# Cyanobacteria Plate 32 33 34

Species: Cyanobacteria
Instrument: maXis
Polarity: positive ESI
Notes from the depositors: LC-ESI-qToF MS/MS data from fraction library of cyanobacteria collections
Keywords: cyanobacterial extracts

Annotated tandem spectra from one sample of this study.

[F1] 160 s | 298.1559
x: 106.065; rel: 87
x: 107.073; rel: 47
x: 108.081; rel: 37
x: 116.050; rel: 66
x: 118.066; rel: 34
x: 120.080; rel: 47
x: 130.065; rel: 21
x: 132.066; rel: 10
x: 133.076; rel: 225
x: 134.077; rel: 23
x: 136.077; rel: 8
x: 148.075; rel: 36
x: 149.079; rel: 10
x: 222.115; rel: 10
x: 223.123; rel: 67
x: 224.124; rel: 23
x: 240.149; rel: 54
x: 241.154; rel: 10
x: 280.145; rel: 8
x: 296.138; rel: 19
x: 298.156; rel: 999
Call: Peaks explained: 223.123 C15H15N2+, 133.076 C8H9N2+, 116.050 C8H6N+, 106.065 C7H8N+. C17H20N3O2+; most likely C17H19N3O2 as [M+H]+. No structure assigned.

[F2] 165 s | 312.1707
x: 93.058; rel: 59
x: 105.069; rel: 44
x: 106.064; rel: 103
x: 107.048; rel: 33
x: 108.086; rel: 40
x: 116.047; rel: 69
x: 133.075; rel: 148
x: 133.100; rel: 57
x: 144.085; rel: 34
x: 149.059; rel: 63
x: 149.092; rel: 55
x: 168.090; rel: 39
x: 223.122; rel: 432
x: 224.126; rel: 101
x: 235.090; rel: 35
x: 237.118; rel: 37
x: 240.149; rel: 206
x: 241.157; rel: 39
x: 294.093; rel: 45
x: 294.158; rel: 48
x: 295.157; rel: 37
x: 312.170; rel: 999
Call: Fragment formulas: 240.149 C15H18N3+, 223.122 C15H15N2+. Composition C18H22N3O2+; not identified further.

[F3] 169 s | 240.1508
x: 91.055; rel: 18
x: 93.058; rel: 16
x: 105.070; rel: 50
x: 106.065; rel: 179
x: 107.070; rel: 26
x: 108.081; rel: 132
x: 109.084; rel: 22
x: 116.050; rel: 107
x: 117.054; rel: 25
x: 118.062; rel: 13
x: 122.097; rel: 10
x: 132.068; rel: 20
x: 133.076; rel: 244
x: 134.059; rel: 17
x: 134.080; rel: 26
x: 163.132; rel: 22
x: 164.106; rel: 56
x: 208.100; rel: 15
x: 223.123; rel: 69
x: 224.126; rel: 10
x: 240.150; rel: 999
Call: Fragments: 133.076 C8H9N2+, 106.065 C7H8N+. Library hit: Ditolylguanidine; C15H17N3; [M+H]+; Cc1ccccc1NC(=N)Nc1ccccc1C. Compound class: Benzenoids / Benzene and substituted derivatives. Possibly an in-source product of F2.

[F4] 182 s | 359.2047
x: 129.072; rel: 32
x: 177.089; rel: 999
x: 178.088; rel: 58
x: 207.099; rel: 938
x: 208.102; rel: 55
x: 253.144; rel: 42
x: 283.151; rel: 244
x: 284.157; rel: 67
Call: Fragment formulas: 283.151 C11H19N6O3+, 177.089 C7H9N6+. Composition C14H27N6O5+; not identified further. Class: Organonitrogen compounds.
Candidates for C14H28N6O6 [M+H-H2O]+, with the chance of each: COCN(CO)c1nc(N(COC)COC)nc(N(COC)COC)n1: 30%; something else: 70%

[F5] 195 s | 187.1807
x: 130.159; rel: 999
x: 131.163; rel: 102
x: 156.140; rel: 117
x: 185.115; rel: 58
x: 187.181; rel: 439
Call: C10H23N2O+; most likely C10H22N2O as [M+H]+. No structure assigned.
Candidates for C10H22N2O [M+H]+, with the chance of each: 1,1-dibutyl-3-methylurea, CCCCN(CCCC)C(=O)NC: 14%; something else: 86%

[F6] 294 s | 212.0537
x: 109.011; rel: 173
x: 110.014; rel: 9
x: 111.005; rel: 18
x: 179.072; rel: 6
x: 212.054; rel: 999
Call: Composition C13H10NS+; not identified further.

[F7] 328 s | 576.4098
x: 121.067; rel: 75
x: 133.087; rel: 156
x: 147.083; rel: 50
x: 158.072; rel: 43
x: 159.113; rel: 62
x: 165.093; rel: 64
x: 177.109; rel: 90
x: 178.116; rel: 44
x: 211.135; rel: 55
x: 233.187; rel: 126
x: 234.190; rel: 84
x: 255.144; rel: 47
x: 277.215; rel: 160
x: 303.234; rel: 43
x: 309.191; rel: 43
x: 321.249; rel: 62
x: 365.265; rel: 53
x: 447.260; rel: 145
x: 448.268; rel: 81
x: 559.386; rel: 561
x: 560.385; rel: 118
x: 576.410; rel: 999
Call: Composition C30H58NO9+; not identified further. Class: Benzene and substituted derivatives.

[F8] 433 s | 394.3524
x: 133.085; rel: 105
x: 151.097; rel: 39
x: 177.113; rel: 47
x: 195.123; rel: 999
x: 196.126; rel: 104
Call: C21H48NO5+; most likely C21H44O5 as [M+NH4]+. No structure assigned.
Candidates for C21H44O5 [M+NH4]+, with the chance of each: 2-[2-[2-(2-tridecoxyethoxy)ethoxy]ethoxy]ethanol, CCCCCCCCCCCCCOCCOCCOCCOCCO: 43%; 2-[2-[2-(2-tridecan-7-yloxyethoxy)ethoxy]ethoxy]ethanol, CCCCCCC(CCCCCC)OCCOCCOCCOCCO: 3%; CCCCCCCCCCCC(C)OCCOCCOCCOCCO (in silico): 3%; something else: 51%

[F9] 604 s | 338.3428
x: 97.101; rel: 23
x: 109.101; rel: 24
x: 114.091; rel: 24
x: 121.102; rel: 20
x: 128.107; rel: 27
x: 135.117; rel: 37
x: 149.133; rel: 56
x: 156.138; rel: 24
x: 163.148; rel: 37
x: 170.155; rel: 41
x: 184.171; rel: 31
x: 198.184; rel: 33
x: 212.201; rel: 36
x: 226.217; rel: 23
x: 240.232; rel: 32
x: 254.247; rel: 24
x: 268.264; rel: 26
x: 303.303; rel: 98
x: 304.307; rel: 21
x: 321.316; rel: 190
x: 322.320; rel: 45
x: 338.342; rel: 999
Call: Neutral losses: H3N (ammonia) to 321.316. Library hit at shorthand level: FA 22:1 amide | C22H43NO | [M+H]+. Compound class: fatty acid amide.
